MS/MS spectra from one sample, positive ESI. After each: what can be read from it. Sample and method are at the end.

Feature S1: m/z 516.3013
strong (>30%): 203.103 [C8H15N2O4+] 516.303 [precursor]
medium (5-30%): 86.096 [C5H12N+] 110.071 [C5H8N3+] 120.082 [C8H10N+] 129.103 [C6H13N2O+] 155.079 173.092 [C7H13N2O3+] 173.129 [C8H17N2O2+] 187.079 187.108 [C8H15N2O3+] 201.124 [C9H17N2O3+] 204.106 213.122 [C10H17N2O3+] 215.136 229.155 [C11H21N2O3+] 314.207 [C15H28N3O4+] 316.186 [C14H26N3O5+] 399.224 [C18H31N4O6+ (loss of C5H11NO2)] 513.769 514.286 514.323 514.739
weak (<5%): 136.074 159.078 188.079 [C5H10N5O3+] 217.120 514.218
Ion C23H42N5O8+, likely [M+H]+ of C23H41N5O8; structure open. Class: Polypeptides. It comes off at 166 s.

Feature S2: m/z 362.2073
strong (>30%): 86.097 [C5H12N+] 120.080 [C8H10N+] 201.124 [C9H17N2O3+ (loss of C10H11NO)] 247.145 [C14H19N2O2+ (loss of C5H9NO2)] 362.208 [precursor]
medium (5-30%): 100.075 [C5H10NO+] 116.070 [C5H10NO2+] 129.104 130.050 [C5H8NO3+] 130.087 [C6H12NO2+] 136.076 [C8H10NO+] 160.046 160.130 173.136 202.126 207.113 [C11H15N2O2+ (loss of C8H13NO2)] 215.139 [C10H19N2O3+ (loss of C9H9NO)] 219.150 [C13H19N2O+ (loss of C6H9NO3)] 221.126 229.125 235.113 [C17H15O+ (loss of C2H13N3O3)] 244.167 255.143 263.137 304.159 326.708 345.177 360.216
Ion C19H28N3O4+, likely [M+H]+ of C19H27N3O4; structure open. It comes off at 168 s.

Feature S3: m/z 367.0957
strong (>30%): 160.043 [C6H10NO2S+]
medium (5-30%): 86.096 [C5H12N+] 105.034 [C7H5O+] 114.038 [C5H8NS+] 120.081 [C8H10N+] 128.053 [C6H10NS+] 161.044 174.058 [C7H12NO2S+ (loss of C9H7NO4)] 323.107 [C15H19N2O4S+ (loss of CO2)] 349.083 [C16H17N2O5S+ (loss of H2O)] 367.095 [precursor]
weak (<5%): 191.083 324.108 349.204
Ion C16H19N2O6S+, likely [M+H]+ of C16H18N2O6S; structure open. It comes off at 190 s.
Chance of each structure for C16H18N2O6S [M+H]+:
  CC1(C)SC(C(NC(=O)C(=O)c2ccccc2)C(=O)O)NC1C(=O)O (in silico) (0.15)
  CC1(C)SC(C(=O)C(NC(=O)c2ccccc2)C(=O)O)NC1C(=O)O (in silico) (0.06)
  other (0.79)

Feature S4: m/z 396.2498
strong (>30%): 213.124 [C10H17N2O3+ (loss of C10H17NO2)] 227.119
medium (5-30%): 116.072 120.080 [C8H10N+] 214.124 255.112
weak (<5%): 281.149 [C14H21N2O4+ (loss of C6H13NO)] 283.114
Ion C20H34N3O5+, likely [M+H]+ of C20H33N3O5; structure open. Class: Polypeptides. It comes off at 203 s.
Chance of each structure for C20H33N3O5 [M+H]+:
  CCCC(=O)NC(C(=O)N1CCCC1C(=O)N1CCCC1C(=O)O)C(C)CC (in silico) (0.16)
  other (0.84)

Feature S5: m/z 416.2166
strong (>30%): 154.087 [C8H12NO2+] 301.155 [C17H21N2O3+ (loss of C5H9NO2)]
medium (5-30%): 86.096 [C5H12N+] 116.070 [C5H10NO2+] 118.086 [C5H12NO2+] 126.092 [C7H12NO+] 130.066 [C9H8N+] 159.094 231.170 [C11H23N2O3+ (loss of C11H7NO2)] 237.149 [C14H21O3+ (loss of C8H9N3O2)] 258.160 [C15H20N3O+ (loss of C7H10O4)] 273.160 [C16H21N2O2+ (loss of C6H9NO3)] 286.155 [C16H20N3O2+ (loss of C6H10O3)] 302.159 400.223 416.216 [precursor]
Ion C22H30N3O5+, likely [M+H]+ of C22H29N3O5; structure open. It comes off at 217 s.
Chance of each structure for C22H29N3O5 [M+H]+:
  CCC(=O)N1CCCC1C(=O)NC(Cc1ccccc1)C(=O)N1CCCC1C(=O)O (in silico) (0.12)
  other (0.88)

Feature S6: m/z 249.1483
strong (>30%): 203.144 [C14H19O+ (loss of CH2O2)] 231.138 [C15H19O2+ (loss of H2O)]
medium (5-30%): 81.046 86.097 110.072 116.071 119.086 [C9H11+ (loss of C6H10O3)] 193.089 204.148 232.139 249.149 [precursor]
weak (<5%): 126.024 128.059 160.051 177.962 189.165 230.190
The ion is C15H21O3+. It comes off at 222 s.

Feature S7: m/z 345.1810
strong (>30%): 202.122 [C13H16NO+ (loss of C6H9NO3)] 230.116 [C14H16NO2+ (loss of C5H9NO2)] 231.122
medium (5-30%): 86.097 [C5H12N+] 110.073 116.072 130.054 131.050 [C9H7O+] 133.105 136.081 160.044 183.120 200.107 [C13H14NO+ (loss of C6H11NO3)] 203.127 205.157 228.099 229.122 [C15H17O2+ (loss of C4H8N2O2)] 258.160 283.169 289.180 [C18H25O3+ (loss of CN2O)] 298.182 309.208 311.197 315.190 321.152 339.162 343.173 345.186
Ion C19H25N2O4+, likely [M+H]+ of C19H24N2O4; structure open. It comes off at 224 s.

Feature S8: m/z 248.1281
strong (>30%): 116.070 [C5H10NO2+ (loss of C9H8O)] 203.145 248.130 [precursor]
medium (5-30%): 105.070 [C8H9+ (loss of C6H9NO3)] 117.073 161.110 169.101 [C13H13+ (loss of CH5NO3)] 202.124 [C13H16NO+ (loss of CH2O2)] 203.091 231.138
weak (<5%): 86.098 92.060 102.052 103.055 [C8H7+ (loss of C6H11NO3)] 104.050 [C7H6N+ (loss of C7H12O3)] 106.071 109.045 112.108 126.021 131.050 [C9H7O+ (loss of C5H11NO2)] 132.052 151.038 [C8H7O3+ (loss of C6H11N)] 166.088 201.095 209.141 231.114 232.145 233.752
Ion C14H18NO3+, likely [M+H]+ of C14H17NO3; structure open. Class: Carboxylic acids and derivatives. It comes off at 229 s.

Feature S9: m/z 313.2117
strong (>30%): 116.071 [C5H10NO2+ (loss of C11H19NO2)]
medium (5-30%): 86.096 [C5H12N+] 117.073 145.102 [C11H13+ (loss of C5H16N2O4)] 154.122 [C9H16NO+ (loss of C7H13NO3)] 169.100 [C13H13+ (loss of C3H16N2O4)] 170.152 182.118 [C10H16NO2+ (loss of C6H13NO2)] 198.150 [C11H20NO2+ (loss of C5H9NO2)] 209.131 211.114 251.176 [C14H23N2O2+ (loss of C2H6O2)] 267.176 268.175 269.185 [C14H25N2O3+ (loss of C2H4O)] 297.182 [C15H25N2O4+ (loss of CH4)]
weak (<5%): 181.103 237.161 [C13H21N2O2+ (loss of C3H8O2)]
Ion C16H29N2O4+, likely [M+H]+ of C16H28N2O4; structure open. It comes off at 244 s.

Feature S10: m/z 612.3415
strong (>30%): 202.123 [C13H16NO+] 204.088 [C9H10N5O+] 230.118 [C14H16NO2+] 287.141 497.275 [C27H37N4O5+ (loss of C5H9NO2)] 612.336 [precursor]
medium (5-30%): 146.094 183.151 184.153 203.128 211.142 [C9H17N5O+•] 288.139 [C20H18NO+] 317.154 [C22H21O2+] 326.211 [C21H28NO2+] 368.685 384.194 [C21H26N3O4+] 386.176 429.911 462.264 463.261 [C28H35N2O4+ (loss of C4H11N3O3)] 469.282 470.284 [C23H40N3O7+ (loss of C9H6N2)] 471.277 480.280 [C23H38N5O6+ (loss of C9H8O)] 498.279 499.287 572.210 610.341
Ion C32H46N5O7+, likely [M+H]+ of C32H45N5O7; structure open. It comes off at 271 s.

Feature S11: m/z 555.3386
strong (>30%): 228.123 [C11H18NO4+] 341.206 [C17H29N2O5+] 440.276 [C22H38N3O6+ (loss of C5H9NO2)]
medium (5-30%): 86.097 [C5H12N+] 116.069 185.166 [C10H21N2O+] 200.129 [C10H18NO3+] 213.160 [C11H21N2O2+] 215.139 [C10H19N2O3+] 229.121 [C15H17O2+] 412.282 441.278 553.336 555.342 [precursor]
weak (<5%): 342.210 522.315
Ion C27H47N4O8+, likely [M+H]+ of C27H46N4O8; structure open. Class: Carboxylic acids and derivatives. It comes off at 273 s.

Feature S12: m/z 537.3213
strong (>30%): 537.322 [precursor]
medium (5-30%): 126.023 287.223 [C16H31O4+] 412.306 [C23H42NO5+ (loss of C2H7NO3S)]
weak (<5%): 85.028 [C4H5O2+] 86.094 120.081 [C8H10N+] 121.101 [C9H13+] 123.117 [C9H15+] 135.120 144.104 167.146 173.131 204.086 [C8H14NO5+] 205.197 223.208 251.199 325.232 353.234 354.234 358.207 [C18H32NO4S+ (loss of C7H17NO4)] 359.210 371.246 376.213 [C18H34NO5S+ (loss of C7H15NO3)] 411.324 [C23H43N2O4+ (loss of C2H6O4S)] 413.308 534.276 535.294
Ion C25H49N2O8S+, likely [M+H]+ of C25H48N2O8S; structure open. It comes off at 283 s.
Chance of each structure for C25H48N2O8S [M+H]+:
  C[N+](C)(C)CC(CC(=O)[O-])OC(=O)CCCCCCCCCCCCCCC(=O)NCCS(=O)(=O)O (in silico) (0.19)
  other (0.81)

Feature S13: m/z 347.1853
strong (>30%): 301.180 [C19H25O3+ (loss of CH2O2)] 347.187 [precursor]
medium (5-30%): 106.060 133.041 145.100 [C11H13+] 160.044 173.096 [C12H13O+ (loss of C8H14O4)] 191.184 207.177 211.148 [C16H19+ (loss of C4H8O5)] 227.145 236.128 237.163 [C18H21+ (loss of C2H6O5)] 240.151 253.162 255.174 [C18H23O+ (loss of C2H4O4)] 275.105 283.168 [C19H23O2+ (loss of CH2O2 + H2O)] 285.197 298.120 302.187 [C19H26O3+•] 303.194 [C19H27O3+ (loss of CO2)] 307.115 313.183 315.191 328.116 329.173 [C20H25O4+ (loss of H2O)] 332.186
Ion C20H27O5+, likely [M+H]+ of C20H26O5; structure open. It comes off at 283 s.
Chance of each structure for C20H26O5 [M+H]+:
  Gibberellin A44, C=C1CC23CC1(O)CCC2C12CCCC(C)(C(=O)OC1)C2C3C(=O)O (0.07)
  Gibberellin A37, C=C1CC23CC1CCC2C12CCC(O)C(C)(C(=O)OC1)C2C3C(=O)O (0.05)
  other (0.88)

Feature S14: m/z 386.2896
strong (>30%): 384.273 386.291 [precursor]
medium (5-30%): 85.028 [C4H5O2+] 133.100 163.146 207.173 209.120 349.203 384.198
weak (<5%): 79.053 95.086 [C7H11+] 121.101 [C9H13+] 125.096 [C8H13O+] 130.074 144.101 159.119 187.145 205.155 209.158 223.175 225.185 [C14H25O2+ (loss of C7H15NO3)] 286.168 307.159 331.186 348.179 367.192 367.255 370.231
CAR 14:1;O, C21H39NO5, [M+H]+; acylcarnitine by its class-specific fragments. Only the carbons, unsaturation and extra oxygens of the chain are known. It comes off at 297 s.

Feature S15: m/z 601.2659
strong (>30%): 299.139 [C17H19N2O3+]
medium (5-30%): 285.121 300.143 301.154 [C17H21N2O3+] 303.136 [C16H19N2O4+] 601.266 [precursor]
The ion is C33H37N4O7+. Class: Tetrapyrroles and derivatives. It comes off at 325 s.

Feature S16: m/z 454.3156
strong (>30%): 454.316 [precursor]
medium (5-30%): 85.027 [C4H5O2+] 452.205
weak (<5%): 81.070 [C6H9+] 123.115 130.052 131.081 133.099 144.103 [C7H14NO2+] 163.117 163.147 165.107 173.135 179.144 [C12H19O+] 203.144 [C14H19O+] 224.163 239.183 247.205 [C17H27O+] 255.123 [C13H19O5+ (loss of C12H25NO)] 258.150 275.201 [C18H27O2+ (loss of C7H17NO4)] 292.191 [C17H26NO3+ (loss of C8H18O3)] 293.184 322.161 377.223 398.278 435.240 437.249
[M+H]+ of CAR 18:3;O2, C25H43NO6 (rule-based lipid annotation). Only the carbons, unsaturation and extra oxygens of the chain are known. It comes off at 338 s.

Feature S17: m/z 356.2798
strong (>30%): 85.028 [C4H5O2+] 356.282 [precursor]
medium (5-30%): 83.085 [C6H11+] 97.103 297.210 354.270
weak (<5%): 81.069 [C6H9+] 110.068 131.086 [C10H11+] 162.023 168.111 177.159 196.126 197.191 [C13H25O+ (loss of C7H13NO3)] 202.080 217.201 222.135 233.182 263.110 263.235 [C18H31O+ (loss of C2H7NO3)] 291.191 301.232 312.156 318.172 335.141 335.163 335.886 345.668
The ion is C20H38NO4+. Class: Fatty Acyls. It comes off at 364 s.

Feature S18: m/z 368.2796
strong (>30%): 368.280 [precursor]
medium (5-30%): 85.028 [C4H5O2+]
weak (<5%): 81.069 [C6H9+] 95.086 [C7H11+] 109.101 [C8H13+] 123.116 [C9H15+] 133.101 [C10H13+] 144.104 189.163 [C14H21+ (loss of C7H17NO4)] 243.214 291.204 309.211 312.130 324.159 366.266
The ion is C21H38NO4+. Class: Fatty Acyls. It comes off at 365 s.

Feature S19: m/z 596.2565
strong (>30%): 126.022 [C2H8NO3S+] 399.319 417.336 462.267 [C22H40NO9+ (loss of C4H6OS2)] 480.271 [C26H40O8+•] 498.294 593.344 594.321
medium (5-30%): 117.068 121.066 184.078 187.121 199.147 [C15H19+] 208.069 213.163 [C16H21+] 227.142 [C16H19O+] 253.193 260.082 [C18H12O2+•] 267.113 301.225 337.250 [C24H33O+] 338.253 381.311 418.346 463.270 481.284 [C23H45O8S+ (loss of C3HNO2S)] 594.368 594.401
The ion is C26H46NO10S2+. Class: Steroids and steroid derivatives. It comes off at 377 s.
Chance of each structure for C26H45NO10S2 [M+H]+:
  3-Sulfocholyltaurine, CC(CCC(=O)NCCS(=O)(=O)O)C1CCC2C3C(O)CC4CC(OS(=O)(=O)O)CCC4(C)C3CC(O)C12C (0.20)
  CC(CCC(=O)NCCS(=O)(=O)O)C1CCC2C3C(OS(=O)(=O)O)CC4CC(O)CCC4(C)C3CC(O)C12C (0.10)
  CC(CCC(=O)NCCS(=O)(=O)O)C1CCC2C3C(OS(=O)(=O)O)C(O)C4CC(O)CCC4(C)C3CCC12C (0.06)
  other (0.64)

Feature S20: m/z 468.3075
strong (>30%): 184.074 [C5H15NO4P+] 468.310 [precursor]
medium (5-30%): 125.000 [C2H6O4P+] 185.078
weak (<5%): 86.094 466.293
The ion is C22H47NO7P+. It comes off at 386 s.

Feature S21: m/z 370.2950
strong (>30%): 370.296 [precursor]
medium (5-30%): 85.028 [C4H5O2+] 368.280
weak (<5%): 85.102 86.030 97.102 [C7H13+] 121.057 130.046 135.117 [C10H15+] 144.103 164.036 229.079 255.097 268.267 269.106 269.263 275.101 276.168 308.824 311.221 [C18H31O4+ (loss of C3H9N)] 312.225 350.201 351.103 354.685 362.169 368.134 368.326 368.711
The ion is C21H40NO4+. It comes off at 388 s.

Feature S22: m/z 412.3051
strong (>30%): 412.305 [precursor]
medium (5-30%): 109.101 [C8H13+] 119.087 121.100 [C9H13+] 135.121 191.180 [C14H23+] 410.295
weak (<5%): 85.030 [C4H5O2+] 86.031 95.085 [C7H11+] 123.084 125.092 127.112 [C8H15O+] 144.102 [C7H14NO2+] 209.194 217.117 234.103 244.056 251.148 251.199 [C16H27O2+ (loss of C7H15NO3)] 253.200 258.284 280.083 340.172 346.902 356.153 365.183 370.200
acylcarnitine; CAR 16:2;O; C23H41NO5; [M+H]+. It comes off at 389 s.

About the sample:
Species: Mus musculus
Acquired on: maXis
Preparation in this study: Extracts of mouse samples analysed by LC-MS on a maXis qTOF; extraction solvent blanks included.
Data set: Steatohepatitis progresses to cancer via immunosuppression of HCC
Keywords: HCC, NAFLD, NASH
